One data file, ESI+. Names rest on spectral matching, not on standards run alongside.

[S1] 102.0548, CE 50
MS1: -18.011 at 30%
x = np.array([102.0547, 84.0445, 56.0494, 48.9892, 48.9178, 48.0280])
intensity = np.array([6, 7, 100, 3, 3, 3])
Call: Main product ions: 84.0445 C4H6NO+, 56.0494 C3H6N+. The ion is C4H8NO2+. Likely class: Carboxylic acids and derivatives. Possibly formed in the source. Retention 785 s.

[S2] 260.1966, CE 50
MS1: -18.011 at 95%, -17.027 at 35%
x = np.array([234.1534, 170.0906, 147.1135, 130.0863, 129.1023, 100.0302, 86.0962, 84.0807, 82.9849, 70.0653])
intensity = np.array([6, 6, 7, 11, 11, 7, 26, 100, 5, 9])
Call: Main product ions: 147.1135 C6H15N2O2+, 130.0863 C6H12NO2+, 129.1023 C6H13N2O+, 86.0962 C5H12N+, 84.0807 C5H10N+, 70.0653 C4H8N+. C12H26N3O3+; most likely C12H25N3O3 as [M+H]+. No structure assigned. Likely class: Carboxylic acids and derivatives. Retention 784 s.

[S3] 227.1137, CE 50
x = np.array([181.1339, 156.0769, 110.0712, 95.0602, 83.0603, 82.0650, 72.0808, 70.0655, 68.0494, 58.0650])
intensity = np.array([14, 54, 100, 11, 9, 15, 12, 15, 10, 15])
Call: Fragment formulas: 156.0769 C6H10N3O2+, 110.0712 C5H8N3+. C9H15N4O3+; most likely C9H14N4O3 as [M+H]+. No structure assigned. Likely class: Carboxylic acids and derivatives. Retention 783 s.
Chance of each structure for C9H14N4O3 [M+H]+: 0.45 Alanylhistidine, CC(N)C(=O)NC(Cc1cnc[nH]1)C(=O)O; 0.04 Carnosine, NCCC(=O)NC(Cc1cnc[nH]1)C(=O)O; 0.51 something else

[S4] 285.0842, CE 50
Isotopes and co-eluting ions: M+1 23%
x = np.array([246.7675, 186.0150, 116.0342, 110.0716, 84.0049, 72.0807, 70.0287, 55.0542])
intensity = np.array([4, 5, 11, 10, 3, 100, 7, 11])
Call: Fragment formulas: 116.0342 C4H6NO3+, 72.0807 C4H10N+, 55.0542 C4H7+. C8H18N2O7P+; most likely C8H17N2O7P as [M+H]+. No structure assigned. Likely class: Carboxylic acids and derivatives. Retention 784 s.
Chance of each structure for C8H17N2O7P [M+H]+: 0.22 CC(C)C(N)C(=O)NC(COP(=O)(O)O)C(=O)O (in silico); 0.78 something else

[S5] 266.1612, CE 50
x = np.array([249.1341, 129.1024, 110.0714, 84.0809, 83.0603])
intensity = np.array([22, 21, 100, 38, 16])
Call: Fragment formulas: 110.0714 C5H8N3+, 84.0809 C5H10N+. The ion is C12H20N5O2+. Retention 784 s.

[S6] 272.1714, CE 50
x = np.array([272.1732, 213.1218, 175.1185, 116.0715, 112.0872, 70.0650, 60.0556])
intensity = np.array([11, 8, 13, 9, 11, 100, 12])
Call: Assigned ions: 175.1185 C6H15N4O2+, 116.0715 C5H10NO2+, 112.0872 C5H10N3+, 70.0650 C4H8N+. C11H22N5O3+; most likely C11H21N5O3 as [M+H]+. No structure assigned. Likely class: Carboxylic acids and derivatives. Retention 784 s.
Chance of each structure for C11H21N5O3 [M+H]+: 0.40 NC(N)=NCCCC(N)C(=O)N1CCCC1C(=O)O; 0.07 Prolylarginine, N=C(N)NCCCC(NC(=O)C1CCCN1)C(=O)O; 0.53 something else

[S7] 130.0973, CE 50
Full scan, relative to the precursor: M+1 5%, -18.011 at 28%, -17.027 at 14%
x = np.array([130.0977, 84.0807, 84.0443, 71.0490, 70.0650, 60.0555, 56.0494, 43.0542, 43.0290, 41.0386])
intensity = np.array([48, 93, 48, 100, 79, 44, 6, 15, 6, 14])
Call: Fragment formulas: 84.0443 C4H6NO+, 71.0490 C4H7O+, 70.0650 C4H8N+. The ion is C5H12N3O+. Possibly formed in the source. Retention 784 s.

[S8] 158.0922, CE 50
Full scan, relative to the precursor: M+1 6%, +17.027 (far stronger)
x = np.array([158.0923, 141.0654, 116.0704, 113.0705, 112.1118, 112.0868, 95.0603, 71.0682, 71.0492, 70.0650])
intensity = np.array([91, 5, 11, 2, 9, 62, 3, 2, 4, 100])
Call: Main product ions: 116.0704 C5H10NO2+, 112.0868 C5H10N3+, 70.0650 C4H8N+. The ion is C6H12N3O2+. Retention 785 s.

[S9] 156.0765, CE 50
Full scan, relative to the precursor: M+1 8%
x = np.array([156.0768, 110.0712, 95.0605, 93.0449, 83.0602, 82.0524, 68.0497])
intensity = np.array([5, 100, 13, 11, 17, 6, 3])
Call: Losses: CH2O2 (formic acid (or H2O + CO)) to 110.0712. Diagnostic: 110.0712 histidine immonium. C6H9N3O2, seen as [M+H]+. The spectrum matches histidine, NC(Cc1cnc[nH]1)C(=O)O (MSI level 2). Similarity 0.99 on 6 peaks. Possibly an in-source product of S3. Retention 785 s.

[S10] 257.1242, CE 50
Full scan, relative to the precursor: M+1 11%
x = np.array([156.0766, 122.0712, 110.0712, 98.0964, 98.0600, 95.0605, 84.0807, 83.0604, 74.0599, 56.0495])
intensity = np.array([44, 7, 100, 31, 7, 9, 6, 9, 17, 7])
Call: Assigned ions: 156.0766 C6H10N3O2+, 110.0712 C5H8N3+, 98.0964 C6H12N+. The ion is C10H17N4O4+. Likely class: Carboxylic acids and derivatives. Retention 785 s.

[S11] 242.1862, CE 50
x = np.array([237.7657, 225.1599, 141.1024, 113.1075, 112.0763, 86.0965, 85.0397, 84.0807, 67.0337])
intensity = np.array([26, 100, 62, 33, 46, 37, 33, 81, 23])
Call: Peaks explained: 225.1599 C12H21N2O2+, 141.1024 C7H13N2O+, 112.0763 C6H10NO+, 86.0965 C5H12N+, 85.0397 C3H5N2O+, 84.0807 C5H10N+. C12H24N3O2+; most likely C12H23N3O2 as [M+H]+. No structure assigned. Retention 784 s.
Chance of each structure for C12H23N3O2 [M+H]+: 0.34 3-(4-aminobutyl)-6-(2-methylpropyl)piperazine-2,5-dione, CC(C)CC1NC(=O)C(CCCCN)NC1=O; 0.12 3-(4-aminobutyl)-6-[(2S)-butan-2-yl]piperazine-2,5-dione, CCC(C)C1NC(=O)C(CCCCN)NC1=O (in silico); 0.54 something else

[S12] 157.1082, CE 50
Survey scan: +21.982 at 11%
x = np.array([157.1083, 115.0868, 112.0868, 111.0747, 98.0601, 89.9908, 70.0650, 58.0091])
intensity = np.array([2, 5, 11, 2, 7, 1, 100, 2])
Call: Assigned ions: 115.0868 C5H11N2O+, 112.0868 C5H10N3+, 98.0601 C5H8NO+, 70.0650 C4H8N+. The ion is C6H13N4O+. Likely class: Carboxylic acids and derivatives. Retention 783 s.
Chance of each structure: 0.30 Arginine, NC(N)=NCCCC(N)C(=O)O as [M+H-H2O]+; 0.08 1-carbamimidoylpyrrolidine-2-carboxamide, N=C(N)N1CCCC1C(N)=O as [M+H]+; 0.06 2-(2-oxopiperidin-3-yl)guanidine, NC(N)=NC1CCCNC1=O as [M+H]+; 0.05 3-amino-2-oxopiperidine-1-carboximidamide, N=C(N)N1CCCC(N)C1=O as [M+H]+; 0.51 something else

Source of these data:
Sample origin: Escherichia coli
Acquired on: Thermo Orbitrap Exploris 240
Sample metadata: time: 0 h; material: culture supernatant; dose: 4x MIC; strain: clinical isolate
Title: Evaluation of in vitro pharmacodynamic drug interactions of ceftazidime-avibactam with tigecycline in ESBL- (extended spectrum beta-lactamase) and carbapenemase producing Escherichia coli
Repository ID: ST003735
